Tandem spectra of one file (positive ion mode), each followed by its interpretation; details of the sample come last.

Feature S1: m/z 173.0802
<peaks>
[137.0597,100] C8H9O2+ loss of 2 H2O;
[109.0648,65] C7H9O+ loss of CH2O2 + H2O;
[97.0648,47] C6H9O+ loss of C2H4O3;
[81.0700,45] C6H9+ loss of C2H4O4;
[127.0754,32] C7H11O2+ loss of CH2O2;
[148.9771,31];
[111.0441,25] C6H7O2+ loss of C2H6O2;
[150.0143,25];
[173.0799,24] C8H13O4+ precursor;
[155.0703,19] C8H11O3+ loss of H2O;
[130.9664,15];
[122.0191,13];
[139.0752,12];
[84.9598,9];
[93.0698,9] C7H9+ loss of CH4O4;
[69.0703,9] C5H9+;
[138.0630,8];
[111.0804,8] C7H11O+ loss of CH2O3;
[157.0862,8];
[125.9612,7];
[95.0491,6] C6H7O+ loss of C2H6O3;
[99.0439,6] C5H7O2+ loss of C3H6O2
</peaks>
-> Ion formula C8H13O4+; adduct and structure open. (p = 0.99). Retention 1.2 min.

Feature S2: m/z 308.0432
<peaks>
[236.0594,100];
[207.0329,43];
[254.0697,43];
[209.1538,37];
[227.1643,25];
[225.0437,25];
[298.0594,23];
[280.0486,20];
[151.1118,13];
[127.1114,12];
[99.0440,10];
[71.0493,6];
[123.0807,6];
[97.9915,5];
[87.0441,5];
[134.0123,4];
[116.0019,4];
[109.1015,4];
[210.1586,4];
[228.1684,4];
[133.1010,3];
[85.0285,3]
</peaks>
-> No confident match or formula. Retention 1.2 min.

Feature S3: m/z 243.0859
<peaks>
[155.0703,100] C8H11O3+ loss of C3H4O3;
[181.0495,64] C9H9O4+ loss of C2H6O2;
[140.0468,56] C7H8O3+•;
[193.0495,26] C10H9O4+ loss of CH6O2;
[207.0652,25] C11H11O4+ loss of 2 H2O;
[165.0546,21] C9H9O3+ loss of C2H6O3;
[225.0761,19] C11H13O5+ loss of H2O;
[243.0863,15] C11H15O6+ precursor;
[195.0652,14] C10H11O4+ loss of CH4O2;
[215.0591,14];
[137.0597,14] C8H9O2+;
[123.0441,14] C7H7O2+;
[179.0703,12] C10H11O3+ loss of CH2O2 + H2O;
[182.1538,11];
[156.0738,10];
[102.0913,10];
[133.0284,8] C8H5O2+;
[197.0807,8] C10H13O4+ loss of CH2O2;
[180.0418,8];
[61.0289,8] C2H5O2+;
[193.1388,7];
[182.0530,7]
</peaks>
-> C11H15O6+; most likely C11H14O6 as [M+H]+. No structure assigned. Likely class: Organooxygen compounds. (p = 0.98). Retention 1.2 min.
Structure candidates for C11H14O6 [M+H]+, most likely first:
2,3-dihydroxy-1-(4-hydroxy-3,5-dimethoxyphenyl)propan-1-one, COc1cc(C(=O)C(O)CO)cc(OC)c1O: 48%
methyl 2-hydroxy-2-(4-hydroxy-3,5-dimethoxyphenyl)acetate, COC(=O)C(O)c1cc(OC)c(O)c(OC)c1: 4%
something else: 48%

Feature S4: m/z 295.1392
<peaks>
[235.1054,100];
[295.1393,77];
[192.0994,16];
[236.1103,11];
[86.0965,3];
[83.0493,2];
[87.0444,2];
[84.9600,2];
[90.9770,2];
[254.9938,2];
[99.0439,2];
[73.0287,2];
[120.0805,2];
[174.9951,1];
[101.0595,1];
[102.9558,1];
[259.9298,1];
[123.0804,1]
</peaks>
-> Not annotated. Retention 1.2 min.

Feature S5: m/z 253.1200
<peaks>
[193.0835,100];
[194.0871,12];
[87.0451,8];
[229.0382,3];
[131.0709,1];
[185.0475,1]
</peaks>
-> Unknown. Retention 1.2 min.

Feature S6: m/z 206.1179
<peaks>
[206.1177,100] C12H16NO2+ precursor;
[137.0598,58] C8H9O2+ loss of C4H7N;
[136.0757,35] C8H10NO+ loss of C4H6O;
[70.0655,22] C4H8N+;
[126.0914,18] C7H12NO+ loss of C5H4O;
[147.0419,11];
[191.0940,9] C11H13NO2+•;
[147.1169,7] C11H15+ loss of CHNO2;
[149.0962,7] C10H13O+ loss of C2H3NO;
[107.0855,7] C8H11+ loss of C4H5NO2;
[146.0965,6] C10H12N+ loss of C2H4O2;
[93.0700,6] C7H9+;
[138.0633,6];
[123.0805,5] C8H11O+ loss of C4H5NO;
[189.1275,4];
[135.0805,4] C9H11O+ loss of C3H5NO;
[163.9408,3];
[178.0865,3] C10H12NO2+ loss of C2H4;
[171.1171,3];
[105.0333,3] C7H5O+;
[153.0913,3] C9H13O2+ loss of C3H3N;
[171.1013,3]
</peaks>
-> Ion formula C12H16NO2+; adduct and structure open. (p = 0.97). Retention 1.3 min.

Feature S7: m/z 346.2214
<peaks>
[102.0914,100] C5H12NO+;
[346.2231,42] C17H32NO6+ precursor;
[123.1168,18] C9H15+;
[103.0947,4];
[232.9277,3];
[84.0810,3];
[81.0699,3];
[62.0605,3];
[149.0594,3];
[247.1326,2];
[168.9511,2];
[128.1070,2];
[85.0645,2]
</peaks>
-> C17H32NO6+; most likely C17H31NO6 as [M+H]+. No structure assigned. (p = 0.99). Retention 1.1 min.
Structure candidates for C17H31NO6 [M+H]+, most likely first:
CC1(C)CC(OC(=O)CCC(=O)OCCO)CC(C)(C)N1CCO (in silico): 16%
CC1(C)CC(OCCOC(=O)CCC(=O)O)CC(C)(C)N1CCO (in silico): 5%
something else: 79%

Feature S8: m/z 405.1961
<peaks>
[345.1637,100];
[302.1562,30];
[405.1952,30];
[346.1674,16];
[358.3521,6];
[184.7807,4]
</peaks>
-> No annotation. Retention 1.3 min.

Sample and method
Organism: Homo sapiens
Instrument: Q Exactive
Study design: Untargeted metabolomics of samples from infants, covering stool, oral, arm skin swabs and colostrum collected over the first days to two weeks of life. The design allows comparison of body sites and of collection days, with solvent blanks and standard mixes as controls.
Material: oral cavity swab
Time: day 8
Method: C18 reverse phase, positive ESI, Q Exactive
Extract: ethanol-water (9:1)
Accession: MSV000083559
